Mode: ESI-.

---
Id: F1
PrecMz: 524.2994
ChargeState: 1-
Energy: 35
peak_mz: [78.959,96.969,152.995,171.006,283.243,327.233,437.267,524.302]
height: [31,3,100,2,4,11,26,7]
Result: Lipid LPS 18:0 (C24H48NO9P, [M-H]-), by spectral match. The spectrum gives chain length, not branching or attachment site. tR 10.0 min.
Assigned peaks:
  78.959 O3P-
  152.995 C3H6O5P-
  171.006 C3H8O6P-
  437.267 C21H42O7P- (loss of C3H5NO2)
  524.302 precursor

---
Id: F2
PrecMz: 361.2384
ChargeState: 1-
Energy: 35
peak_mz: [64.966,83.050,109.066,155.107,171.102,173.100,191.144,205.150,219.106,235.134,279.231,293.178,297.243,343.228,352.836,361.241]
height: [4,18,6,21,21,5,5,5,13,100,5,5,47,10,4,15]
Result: Ion formula C22H33O4-; adduct and structure open. Estimated probability 0.99. tR 10.1 min.
Assigned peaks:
  83.050 C5H7O-
  109.066 C7H9O-
  155.107 C9H15O2-
  171.102 C9H15O3-
  191.144 C13H19O-
  235.134 C14H19O3-
  343.228 C22H31O3- (loss of H2O)
  361.241 precursor
Structure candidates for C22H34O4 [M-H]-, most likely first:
  0.23 O=C(O)CCCCCCC1C(=O)C=CC1C=CC(O)CC1CCCCC1
  0.05 CC#CCC(C)(C)C(O)C=CC1CCC(=O)C1CCCCCCC(=O)O
  0.03 O=C(O)CCCC=CCC1C2CCC(O2)C1C=CC(O)C1CCCCC1
  0.69 other

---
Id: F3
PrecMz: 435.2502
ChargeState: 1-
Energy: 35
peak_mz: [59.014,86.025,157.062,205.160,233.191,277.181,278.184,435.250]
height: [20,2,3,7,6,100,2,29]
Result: C23H35N2O6-; most likely C23H36N2O6 as [M-H]-. No structure assigned. Estimated probability 0.97. tR 9.9 min.
Assigned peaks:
  59.014 C2H3O2-
  205.160 C14H21O-
  233.191 C16H25O-
  277.181 C17H25O3-
  435.250 precursor
Structure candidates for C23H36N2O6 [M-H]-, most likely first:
  0.22 CC(C)(C)c1cc(CCC(=O)OCCNC(=O)C(=O)NCCO)cc(C(C)(C)C)c1O (in silico)
  0.78 other

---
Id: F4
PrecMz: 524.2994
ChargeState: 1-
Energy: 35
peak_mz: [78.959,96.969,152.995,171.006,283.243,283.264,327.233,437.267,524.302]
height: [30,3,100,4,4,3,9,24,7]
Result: Lipid LPS 18:0 (C24H48NO9P, [M-H]-), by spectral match. Branching and the place of the chain on the backbone are not determined. tR 10.0 min.
Assigned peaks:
  78.959 O3P-
  152.995 C3H6O5P-
  171.006 C3H8O6P-
  283.264 C18H35O2-
  437.267 C21H42O7P- (loss of C3H5NO2)
  524.302 precursor

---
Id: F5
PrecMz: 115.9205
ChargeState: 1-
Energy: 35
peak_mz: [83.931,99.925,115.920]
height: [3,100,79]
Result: Not annotated. tR 10.0 min.

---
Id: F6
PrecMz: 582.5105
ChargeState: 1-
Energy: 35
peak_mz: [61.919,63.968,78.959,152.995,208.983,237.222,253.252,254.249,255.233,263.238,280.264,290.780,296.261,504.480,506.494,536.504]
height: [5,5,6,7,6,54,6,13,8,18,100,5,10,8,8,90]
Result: Ion formula C35H68NO5-; adduct and structure open. Estimated probability 1.00. tR 10.0 min.
Assigned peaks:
  237.222 C16H29O-
  253.252 C17H33O-
  254.249 C16H32NO-
  255.233 C16H31O2-
  263.238 C18H31O-
  280.264 C18H34NO-
  506.494 C33H64NO2- (loss of C2H4O3)
  536.504 C34H66NO3- (loss of CH2O2)

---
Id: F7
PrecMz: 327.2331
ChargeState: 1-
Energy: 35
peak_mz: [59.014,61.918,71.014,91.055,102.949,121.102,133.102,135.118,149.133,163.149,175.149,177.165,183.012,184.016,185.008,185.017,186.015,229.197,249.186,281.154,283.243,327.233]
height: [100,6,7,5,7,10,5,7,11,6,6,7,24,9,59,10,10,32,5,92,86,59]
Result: [M-H]- of FA 22:6, C22H32O2. Estimated probability 0.94. tR 9.9 min.
Assigned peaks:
  59.014 C2H3O2-
  71.014 C3H3O2-
  91.055 C7H7-
  121.102 C9H13-
  133.102 C10H13-
  135.118 C10H15-
  149.133 C11H17-
  163.149 C12H19-
  175.149 C13H19-
  177.165 C13H21-
  229.197 C17H25- (loss of C5H6O2)
  249.186 C16H25O2- (loss of C6H6)
  283.243 C21H31- (loss of CO2)
  327.233 precursor

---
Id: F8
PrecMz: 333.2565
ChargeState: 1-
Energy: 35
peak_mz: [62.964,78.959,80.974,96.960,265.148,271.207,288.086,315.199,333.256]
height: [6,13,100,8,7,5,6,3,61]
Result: C18H38O3P-; most likely C18H39O3P as [M-H]-. No structure assigned. Estimated probability 0.93. tR 9.9 min.
Assigned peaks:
  78.959 O3P-
  80.974 H2O3P-
  333.256 precursor
Structure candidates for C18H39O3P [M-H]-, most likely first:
  0.29 CCCCCCCCCCCCCCCCCCO[PH](=O)O
  0.03 octadecan-3-yl dihydrogen phosphite, CCCCCCCCCCCCCCCC(CC)OP(O)O
  0.03 CC(C)CCCCCCCCCCCCCCCOP(O)O (in silico)
  0.65 other

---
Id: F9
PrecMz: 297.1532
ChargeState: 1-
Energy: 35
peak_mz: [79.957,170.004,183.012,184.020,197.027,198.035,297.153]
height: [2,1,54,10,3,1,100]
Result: C16H25O3S-; most likely C16H26O3S as [M-H]-. No structure assigned. Likely class: Benzene and substituted derivatives. Estimated probability 1.00. tR 10.1 min.
Assigned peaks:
  183.012 C8H7O3S-
  184.020 C8H8O3S-•
  197.027 C9H9O3S-
  297.153 precursor
Structure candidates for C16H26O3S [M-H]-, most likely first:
  0.19 4-decan-3-ylbenzenesulfonic acid, CCCCCCCC(CC)c1ccc(S(=O)(=O)O)cc1
  0.07 4-decan-2-ylbenzenesulfonic acid, CCCCCCCCC(C)c1ccc(S(=O)(=O)O)cc1
  0.05 4-decylbenzenesulfonic acid, CCCCCCCCCCc1ccc(S(=O)(=O)O)cc1
  0.04 4-decan-5-ylbenzenesulfonic acid, CCCCCC(CCCC)c1ccc(S(=O)(=O)O)cc1
  0.04 C10-LAS, CCCCCCC(CCC)c1ccc(S(=O)(=O)O)cc1
  0.61 other

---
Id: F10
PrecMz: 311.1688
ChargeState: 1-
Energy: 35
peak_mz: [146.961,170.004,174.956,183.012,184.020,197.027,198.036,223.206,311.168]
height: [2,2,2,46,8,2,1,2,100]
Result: C17H27O3S-; most likely C17H28O3S as [M-H]-. No structure assigned. Estimated probability 0.99. tR 9.9 min.
Assigned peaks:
  183.012 C8H7O3S-
  184.020 C8H8O3S-•
  197.027 C9H9O3S-
  311.168 precursor
Structure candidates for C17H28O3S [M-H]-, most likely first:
  0.13 4-undecan-3-ylbenzenesulfonic acid, CCCCCCCCC(CC)c1ccc(S(=O)(=O)O)cc1
  0.11 4-undecan-6-ylbenzenesulfonic acid, CCCCCC(CCCCC)c1ccc(S(=O)(=O)O)cc1
  0.07 C11-LAS, CCCCCCC(CCCC)c1ccc(S(=O)(=O)O)cc1
  0.07 4-undecan-2-ylbenzenesulfonic acid, CCCCCCCCCC(C)c1ccc(S(=O)(=O)O)cc1
  0.62 other

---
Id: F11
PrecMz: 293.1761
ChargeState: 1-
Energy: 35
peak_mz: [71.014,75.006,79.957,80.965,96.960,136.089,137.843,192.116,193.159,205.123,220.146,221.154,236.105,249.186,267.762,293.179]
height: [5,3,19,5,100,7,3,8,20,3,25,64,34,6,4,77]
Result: No confident match or formula. tR 9.9 min.

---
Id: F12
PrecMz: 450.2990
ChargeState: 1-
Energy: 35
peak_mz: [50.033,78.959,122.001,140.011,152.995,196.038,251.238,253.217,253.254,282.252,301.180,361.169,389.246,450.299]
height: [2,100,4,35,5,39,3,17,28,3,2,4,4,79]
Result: Ion formula C22H45NO6P-; adduct and structure open. Estimated probability 1.00. tR 9.9 min.
Assigned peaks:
  78.959 O3P-
  140.011 C2H7NO4P-
  152.995 C3H6O5P-
  196.038 C5H11NO5P-
  253.217 C16H29O2-
  253.254 C17H33O-
  450.299 precursor

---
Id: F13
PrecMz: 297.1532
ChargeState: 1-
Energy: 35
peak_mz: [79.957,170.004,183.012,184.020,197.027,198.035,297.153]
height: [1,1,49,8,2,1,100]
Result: C16H25O3S-; most likely C16H26O3S as [M-H]-. No structure assigned. Estimated probability 1.00. tR 10.0 min.
Assigned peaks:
  183.012 C8H7O3S-
  184.020 C8H8O3S-•
  197.027 C9H9O3S-
  297.153 precursor
Structure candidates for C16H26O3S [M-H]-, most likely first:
  0.19 4-decan-3-ylbenzenesulfonic acid, CCCCCCCC(CC)c1ccc(S(=O)(=O)O)cc1
  0.07 4-decan-2-ylbenzenesulfonic acid, CCCCCCCCC(C)c1ccc(S(=O)(=O)O)cc1
  0.05 4-decylbenzenesulfonic acid, CCCCCCCCCCc1ccc(S(=O)(=O)O)cc1
  0.04 4-decan-5-ylbenzenesulfonic acid, CCCCCC(CCCC)c1ccc(S(=O)(=O)O)cc1
  0.04 C10-LAS, CCCCCCC(CCC)c1ccc(S(=O)(=O)O)cc1
  0.61 other

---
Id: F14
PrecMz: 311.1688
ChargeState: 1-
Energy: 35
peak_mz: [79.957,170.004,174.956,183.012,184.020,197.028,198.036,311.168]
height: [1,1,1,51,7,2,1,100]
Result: C17H27O3S-; most likely C17H28O3S as [M-H]-. No structure assigned. Estimated probability 0.99. tR 10.1 min.
Assigned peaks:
  183.012 C8H7O3S-
  184.020 C8H8O3S-•
  197.028 C9H9O3S-
  311.168 precursor
Structure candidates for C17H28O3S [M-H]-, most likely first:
  0.13 4-undecan-3-ylbenzenesulfonic acid, CCCCCCCCC(CC)c1ccc(S(=O)(=O)O)cc1
  0.11 4-undecan-6-ylbenzenesulfonic acid, CCCCCC(CCCCC)c1ccc(S(=O)(=O)O)cc1
  0.07 C11-LAS, CCCCCCC(CCCC)c1ccc(S(=O)(=O)O)cc1
  0.07 4-undecan-2-ylbenzenesulfonic acid, CCCCCCCCCC(C)c1ccc(S(=O)(=O)O)cc1
  0.62 other

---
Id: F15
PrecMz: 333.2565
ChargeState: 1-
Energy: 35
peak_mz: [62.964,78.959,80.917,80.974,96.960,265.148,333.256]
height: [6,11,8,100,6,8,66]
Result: C18H38O3P-; most likely C18H39O3P as [M-H]-. No structure assigned. Estimated probability 0.94. tR 10.0 min.
Assigned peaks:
  78.959 O3P-
  80.974 H2O3P-
  333.256 precursor
Structure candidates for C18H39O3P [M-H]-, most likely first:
  0.29 CCCCCCCCCCCCCCCCCCO[PH](=O)O
  0.03 octadecan-3-yl dihydrogen phosphite, CCCCCCCCCCCCCCCC(CC)OP(O)O
  0.03 CC(C)CCCCCCCCCCCCCCCOP(O)O (in silico)
  0.65 other

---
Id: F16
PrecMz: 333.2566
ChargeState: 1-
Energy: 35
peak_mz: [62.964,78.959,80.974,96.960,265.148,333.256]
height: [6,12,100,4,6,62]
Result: C18H38O3P-; most likely C18H39O3P as [M-H]-. No structure assigned. Estimated probability 0.95. tR 10.1 min.
Assigned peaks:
  78.959 O3P-
  80.974 H2O3P-
  333.256 precursor
Structure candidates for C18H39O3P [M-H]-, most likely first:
  0.29 CCCCCCCCCCCCCCCCCCO[PH](=O)O
  0.03 octadecan-3-yl dihydrogen phosphite, CCCCCCCCCCCCCCCC(CC)OP(O)O
  0.03 CC(C)CCCCCCCCCCCCCCCOP(O)O (in silico)
  0.65 other

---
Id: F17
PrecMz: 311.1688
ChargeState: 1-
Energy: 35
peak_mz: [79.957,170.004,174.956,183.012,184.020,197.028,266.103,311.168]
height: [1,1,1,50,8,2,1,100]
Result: C17H27O3S-; most likely C17H28O3S as [M-H]-. No structure assigned. Estimated probability 0.99. tR 10.0 min.
Assigned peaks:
  183.012 C8H7O3S-
  184.020 C8H8O3S-•
  197.028 C9H9O3S-
  311.168 precursor
Structure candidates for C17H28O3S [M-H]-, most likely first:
  0.13 4-undecan-3-ylbenzenesulfonic acid, CCCCCCCCC(CC)c1ccc(S(=O)(=O)O)cc1
  0.11 4-undecan-6-ylbenzenesulfonic acid, CCCCCC(CCCCC)c1ccc(S(=O)(=O)O)cc1
  0.07 C11-LAS, CCCCCCC(CCCC)c1ccc(S(=O)(=O)O)cc1
  0.07 4-undecan-2-ylbenzenesulfonic acid, CCCCCCCCCC(C)c1ccc(S(=O)(=O)O)cc1
  0.62 other

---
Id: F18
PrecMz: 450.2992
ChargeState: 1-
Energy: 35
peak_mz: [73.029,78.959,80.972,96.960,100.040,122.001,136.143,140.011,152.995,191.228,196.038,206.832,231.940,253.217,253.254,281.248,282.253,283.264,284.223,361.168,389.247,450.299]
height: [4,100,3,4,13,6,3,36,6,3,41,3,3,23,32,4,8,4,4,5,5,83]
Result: Ion formula C22H45NO6P-; adduct and structure open. Likely class: Glycerophospholipids. Estimated probability 1.00. tR 10.0 min.
Assigned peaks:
  78.959 O3P-
  100.040 C4H6NO2-
  122.001 C2H5NO3P-
  140.011 C2H7NO4P-
  152.995 C3H6O5P-
  196.038 C5H11NO5P-
  253.217 C16H29O2-
  253.254 C17H33O-
  281.248 C18H33O2-
  389.247 C20H38O5P- (loss of C2H7NO)
  450.299 precursor

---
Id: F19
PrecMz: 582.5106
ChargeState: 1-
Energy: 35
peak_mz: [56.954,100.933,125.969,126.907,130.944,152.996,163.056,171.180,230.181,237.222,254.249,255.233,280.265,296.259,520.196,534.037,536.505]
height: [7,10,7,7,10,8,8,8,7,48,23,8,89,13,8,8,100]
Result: Ion formula C35H68NO5-; adduct and structure open. Estimated probability 1.00. tR 9.9 min.
Assigned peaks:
  237.222 C16H29O-
  254.249 C16H32NO-
  255.233 C16H31O2-
  280.265 C18H34NO-
  296.259 C18H34NO2-
  536.505 C34H66NO3- (loss of CH2O2)

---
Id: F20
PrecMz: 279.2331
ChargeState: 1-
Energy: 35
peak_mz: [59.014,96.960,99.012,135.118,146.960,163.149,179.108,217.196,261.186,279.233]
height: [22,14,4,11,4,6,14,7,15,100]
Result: C18H31O2-; most likely C18H32O2 as [M-H]-. No structure assigned. Estimated probability 0.95. tR 10.0 min.
Assigned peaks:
  59.014 C2H3O2-
  135.118 C10H15-
  163.149 C12H19-
  179.108 C11H15O2-
  217.196 C16H25- (loss of C2H6O2)
  279.233 precursor

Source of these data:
Species: Homo sapiens
MS platform: Thermo Fusion Tribrid Orbitrap
Clinical group: ulcerative colitis
Material: colon biopsy
Treatment: before FMT-AID
Run details: chromatography: Reversed phase; ACQUITY UPLC CSH C18 (100 x 1 mm, 1.7 um); factor: Pre-FMT; sample source: Biopsy
Title: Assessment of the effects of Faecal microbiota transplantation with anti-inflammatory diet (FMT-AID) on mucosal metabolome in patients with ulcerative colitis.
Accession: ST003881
